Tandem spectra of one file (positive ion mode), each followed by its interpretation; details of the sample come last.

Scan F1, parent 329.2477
329.2476 <999> [C22H33O2+ (precursor)]
95.0861 <195> [C7H11+]
81.0705 <195> [C6H9+]
121.1015 <185> [C9H13+]
93.0705 <182> [C7H9+]
131.0857 <177> [C10H11+]
133.1014 <175> [C10H13+]
119.0859 <169> [C9H11+]
145.1013 <158> [C11H13+]
147.1169 <147> [C11H15+]
109.1016 <145> [C8H13+]
173.1326 <144> [C13H17+]
91.0548 <139> [C7H7+]
161.1326 <136> [C12H17+]
Assignment: The ion is C22H33O2+. Estimated probability 1.00. tR 10.2 min.

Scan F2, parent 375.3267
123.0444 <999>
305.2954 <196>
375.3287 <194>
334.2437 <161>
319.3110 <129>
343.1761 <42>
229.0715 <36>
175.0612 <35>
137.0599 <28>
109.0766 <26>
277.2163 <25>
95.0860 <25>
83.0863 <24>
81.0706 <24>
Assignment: No confident match or formula. tR 10.2 min.

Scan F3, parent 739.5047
86.0971 <999> [C5H12N+]
120.0812 <347> [C8H10N+]
116.0711 <306> [C5H10NO2+]
459.3588 <298> [C28H47N2O3+]
263.1393 <210> [C14H19N2O3+]
233.1653 <63> [C14H21N2O+]
739.5105 <55> [C42H67N4O7+ (precursor)]
346.2746 <43> [C22H36NO2+]
261.1603 <34>
364.2848 <23>
Assignment: Likely formula C42H66N4O7 ([M+H]+, ion C42H67N4O7+). Likely class: Carboxylic acids and derivatives. Estimated probability 0.92. tR 10.1 min.
Structure candidates for C42H66N4O7 [M+H]+, most likely first: CCCCCC=CCC=CCCCCCCCC(=O)NC(C(=O)NC(C(=O)NC(Cc1ccccc1)C(=O)N1CCCC1C(=O)O)C(C)CC)C(C)O (in silico) (18%) | other (82%)

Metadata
Source: Mus musculus
MS platform: Q Exactive
Preparation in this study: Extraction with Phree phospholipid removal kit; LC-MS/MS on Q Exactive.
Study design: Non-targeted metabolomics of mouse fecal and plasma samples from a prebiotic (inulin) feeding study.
Run details: treatment: inulin prebiotic; extract: Phree phospholipid removal kit; material: feces
Data set: Plasma and Fecal Samples
Tags: metabolomics, plasma
